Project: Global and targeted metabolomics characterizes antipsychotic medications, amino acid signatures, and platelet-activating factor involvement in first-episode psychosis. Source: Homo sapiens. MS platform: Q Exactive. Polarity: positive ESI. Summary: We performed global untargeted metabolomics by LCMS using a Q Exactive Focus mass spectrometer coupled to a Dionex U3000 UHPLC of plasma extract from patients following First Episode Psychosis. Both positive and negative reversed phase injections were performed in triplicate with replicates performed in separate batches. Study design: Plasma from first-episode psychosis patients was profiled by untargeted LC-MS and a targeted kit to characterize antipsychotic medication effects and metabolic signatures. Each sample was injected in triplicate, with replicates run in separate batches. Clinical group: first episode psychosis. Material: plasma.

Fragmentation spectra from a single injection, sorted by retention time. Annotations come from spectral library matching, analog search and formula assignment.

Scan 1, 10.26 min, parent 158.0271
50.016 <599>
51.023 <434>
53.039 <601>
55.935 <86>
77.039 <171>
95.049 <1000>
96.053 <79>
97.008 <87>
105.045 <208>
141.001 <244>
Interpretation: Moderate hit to Benzenesulfonamide, N=S(=O)(O)c1ccccc1; C6H7NO2S as [M+H]+. The formula is firmer than the structure.
Annotated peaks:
- 50.016 C4H2+•
- 51.023 C4H3+
- 53.039 C4H5+
- 77.039 C6H5+
- 95.049 C6H7O+

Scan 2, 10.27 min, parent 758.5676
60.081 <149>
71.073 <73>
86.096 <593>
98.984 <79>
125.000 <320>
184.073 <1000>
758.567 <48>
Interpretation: phosphatidylcholine; PC 34:2; C42H80NO8P; [M+H]+. Only the total of carbons and double bonds is known.
Annotated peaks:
- 60.081 C3H10N+
- 86.096 C5H12N+
- 98.984 H4O4P+
- 125.000 C2H6O4P+
- 184.073 C5H15NO4P+
- 758.567 C42H81NO8P+ precursor

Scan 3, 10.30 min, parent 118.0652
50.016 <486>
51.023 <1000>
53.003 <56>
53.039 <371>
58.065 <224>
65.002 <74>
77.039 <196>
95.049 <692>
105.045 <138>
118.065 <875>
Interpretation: Composition C8H8N+; not identified further. (p = 0.99).
Annotated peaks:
- 50.016 C4H2+•
- 51.023 C4H3+
- 53.039 C4H5+
- 77.039 C6H5+
- 118.065 C8H8N+ precursor

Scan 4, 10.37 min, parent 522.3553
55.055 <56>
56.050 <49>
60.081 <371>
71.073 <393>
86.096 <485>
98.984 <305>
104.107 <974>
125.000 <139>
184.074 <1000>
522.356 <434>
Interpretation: LPC 18:1, C26H52NO7P, [M+H]+; lysophosphatidylcholine by its class-specific fragments. Double-bond position and branching are not determined.
Annotated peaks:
- 55.055 C4H7+
- 56.050 C3H6N+
- 60.081 C3H10N+
- 86.096 C5H12N+
- 98.984 H4O4P+
- 104.107 C5H14NO+
- 125.000 C2H6O4P+
- 184.074 C5H15NO4P+
- 522.356 C26H53NO7P+ precursor

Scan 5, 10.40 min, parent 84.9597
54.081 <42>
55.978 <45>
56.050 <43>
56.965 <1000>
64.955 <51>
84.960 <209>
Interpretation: Unassigned.

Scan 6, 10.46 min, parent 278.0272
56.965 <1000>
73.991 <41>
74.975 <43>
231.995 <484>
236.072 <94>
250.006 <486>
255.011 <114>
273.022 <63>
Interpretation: Not annotated.

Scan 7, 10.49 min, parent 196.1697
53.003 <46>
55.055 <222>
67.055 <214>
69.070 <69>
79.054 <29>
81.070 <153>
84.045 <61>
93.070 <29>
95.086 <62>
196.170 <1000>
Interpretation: C12H22NO+; most likely C12H21NO as [M+H]+. No structure assigned. (p = 0.74).
Ranked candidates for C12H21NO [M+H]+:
- 5-[(E)-oct-1-enyl]pyrrolidin-2-one, CCCCCCC=CC1CCC(=O)N1, p=16%
- not listed, p=84%
Annotated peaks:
- 53.003 C3HO+
- 55.055 C4H7+
- 67.055 C5H7+
- 69.070 C5H9+
- 79.054 C6H7+
- 81.070 C6H9+
- 84.045 C4H6NO+
- 93.070 C7H9+
- 95.086 C7H11+
- 196.170 C12H22NO+ precursor

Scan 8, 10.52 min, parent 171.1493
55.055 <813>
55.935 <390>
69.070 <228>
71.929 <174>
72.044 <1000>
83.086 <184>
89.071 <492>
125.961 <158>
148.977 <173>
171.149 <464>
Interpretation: C9H19N2O+; most likely C9H18N2O as [M+H]+. No structure assigned. (p = 0.95).
Ranked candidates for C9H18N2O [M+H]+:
- 3-Cyclohexyl-1,1-dimethylurea, CN(C)C(=O)NC1CCCCC1, p=31%
- N,N,4,4,6-pentamethyl-5,6-dihydro-1,3-oxazin-2-amine, CC1CC(C)(C)N=C(N(C)C)O1, p=3%
- not listed, p=66%
Annotated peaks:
- 55.055 C4H7+
- 69.070 C5H9+
- 72.044 C3H6NO+
- 83.086 C6H11+
- 89.071 C3H9N2O+
- 171.149 C9H19N2O+ precursor

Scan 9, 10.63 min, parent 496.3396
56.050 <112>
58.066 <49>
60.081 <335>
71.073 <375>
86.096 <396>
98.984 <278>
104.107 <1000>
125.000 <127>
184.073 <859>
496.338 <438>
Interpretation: Level 3: LPC 16:0 | C24H50NO7P | [M+H]+.
Annotated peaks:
- 56.050 C3H6N+
- 58.066 C3H8N+
- 60.081 C3H10N+
- 86.096 C5H12N+
- 98.984 H4O4P+
- 104.107 C5H14NO+
- 125.000 C2H6O4P+
- 184.073 C5H15NO4P+
- 496.338 C24H51NO7P+ precursor

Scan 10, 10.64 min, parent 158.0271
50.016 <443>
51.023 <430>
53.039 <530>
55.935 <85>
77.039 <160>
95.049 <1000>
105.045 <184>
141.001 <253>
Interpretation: Tentative: Benzenesulfonamide (C6H7NO2S, [M+H]+), N=S(=O)(O)c1ccccc1, or a close isomer.
Annotated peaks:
- 50.016 C4H2+•
- 51.023 C4H3+
- 53.039 C4H5+
- 77.039 C6H5+
- 95.049 C6H7O+

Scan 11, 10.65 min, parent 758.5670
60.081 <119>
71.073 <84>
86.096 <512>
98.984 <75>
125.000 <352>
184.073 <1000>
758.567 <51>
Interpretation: [M+H]+ of PC 34:2, C42H80NO8P (rule-based lipid annotation).
Annotated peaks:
- 60.081 C3H10N+
- 86.096 C5H12N+
- 98.984 H4O4P+
- 125.000 C2H6O4P+
- 184.073 C5H15NO4P+
- 758.567 C42H81NO8P+ precursor

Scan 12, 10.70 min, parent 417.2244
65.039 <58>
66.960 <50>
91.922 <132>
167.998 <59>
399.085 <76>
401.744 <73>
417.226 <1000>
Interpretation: Unknown.

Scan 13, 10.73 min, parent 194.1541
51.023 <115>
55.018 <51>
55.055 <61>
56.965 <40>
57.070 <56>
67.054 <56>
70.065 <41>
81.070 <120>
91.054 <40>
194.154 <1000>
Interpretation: Composition C12H20NO+; not identified further. (p = 0.98).
Ranked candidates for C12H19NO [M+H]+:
- 1-azatricyclo[7.3.1.05,13]tridecan-2-one, O=C1CCC2CCCC3CCCN1C32, p=18%
- not listed, p=82%
Annotated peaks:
- 51.023 C4H3+
- 55.018 C3H3O+
- 55.055 C4H7+
- 57.070 C4H9+
- 67.054 C5H7+
- 70.065 C4H8N+
- 81.070 C6H9+
- 91.054 C7H7+
- 194.154 C12H20NO+ precursor

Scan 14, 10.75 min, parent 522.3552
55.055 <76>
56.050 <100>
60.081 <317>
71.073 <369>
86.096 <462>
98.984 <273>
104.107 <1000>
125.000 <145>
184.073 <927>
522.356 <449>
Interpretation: lysophosphatidylcholine; LPC 18:1; C26H52NO7P; [M+H]+.
Annotated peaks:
- 55.055 C4H7+
- 56.050 C3H6N+
- 60.081 C3H10N+
- 86.096 C5H12N+
- 98.984 H4O4P+
- 104.107 C5H14NO+
- 125.000 C2H6O4P+
- 184.073 C5H15NO4P+
- 522.356 C26H53NO7P+ precursor

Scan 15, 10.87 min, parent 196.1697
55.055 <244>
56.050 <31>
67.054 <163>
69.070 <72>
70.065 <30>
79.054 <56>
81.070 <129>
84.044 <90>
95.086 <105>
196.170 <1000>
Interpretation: C12H22NO+; most likely C12H21NO as [M+H]+. No structure assigned. (p = 0.74).
Ranked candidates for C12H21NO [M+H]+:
- 5-[(E)-oct-1-enyl]pyrrolidin-2-one, CCCCCCC=CC1CCC(=O)N1, p=16%
- not listed, p=84%
Annotated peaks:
- 55.055 C4H7+
- 56.050 C3H6N+
- 67.054 C5H7+
- 69.070 C5H9+
- 70.065 C4H8N+
- 79.054 C6H7+
- 81.070 C6H9+
- 84.044 C4H6NO+
- 95.086 C7H11+
- 196.170 C12H22NO+ precursor

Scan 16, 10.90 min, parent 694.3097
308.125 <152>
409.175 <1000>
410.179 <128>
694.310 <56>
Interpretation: Unknown.

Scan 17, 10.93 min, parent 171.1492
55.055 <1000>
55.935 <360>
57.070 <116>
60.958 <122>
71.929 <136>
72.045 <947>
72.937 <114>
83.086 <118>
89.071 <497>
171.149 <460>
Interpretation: C9H19N2O+; most likely C9H18N2O as [M+H]+. No structure assigned. (p = 0.94).
Ranked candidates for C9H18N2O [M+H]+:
- 3-Cyclohexyl-1,1-dimethylurea, CN(C)C(=O)NC1CCCCC1, p=30%
- N,N,4,4,6-pentamethyl-5,6-dihydro-1,3-oxazin-2-amine, CC1CC(C)(C)N=C(N(C)C)O1, p=3%
- not listed, p=67%
Annotated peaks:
- 55.055 C4H7+
- 57.070 C4H9+
- 72.045 C3H6NO+
- 83.086 C6H11+
- 89.071 C3H9N2O+
- 171.149 C9H19N2O+ precursor

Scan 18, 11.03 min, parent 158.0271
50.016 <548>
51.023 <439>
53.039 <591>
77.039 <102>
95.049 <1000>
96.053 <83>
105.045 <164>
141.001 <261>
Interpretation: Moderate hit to Benzenesulfonamide, N=S(=O)(O)c1ccccc1; C6H7NO2S as [M+H]+. The formula is firmer than the structure.
Annotated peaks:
- 50.016 C4H2+•
- 51.023 C4H3+
- 53.039 C4H5+
- 77.039 C6H5+
- 95.049 C6H7O+

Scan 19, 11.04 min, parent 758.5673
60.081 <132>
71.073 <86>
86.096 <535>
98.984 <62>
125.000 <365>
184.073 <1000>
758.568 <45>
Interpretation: Level 3: PC 34:2 | C42H80NO8P | [M+H]+. Sum composition; the individual chains are not resolved.
Annotated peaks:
- 60.081 C3H10N+
- 86.096 C5H12N+
- 98.984 H4O4P+
- 125.000 C2H6O4P+
- 184.073 C5H15NO4P+
- 758.568 C42H81NO8P+ precursor

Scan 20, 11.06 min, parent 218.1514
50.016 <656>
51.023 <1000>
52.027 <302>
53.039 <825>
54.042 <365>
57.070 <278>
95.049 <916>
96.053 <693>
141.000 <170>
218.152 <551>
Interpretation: Composition C12H21NNaO+; not identified further. This ion alone may not settle the call. (p = 0.98).
Annotated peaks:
- 50.016 C4H2+•
- 51.023 C4H3+
- 53.039 C4H5+
- 57.070 C4H9+
- 95.049 C6H7O+
- 218.152 C12H21NNaO+ precursor
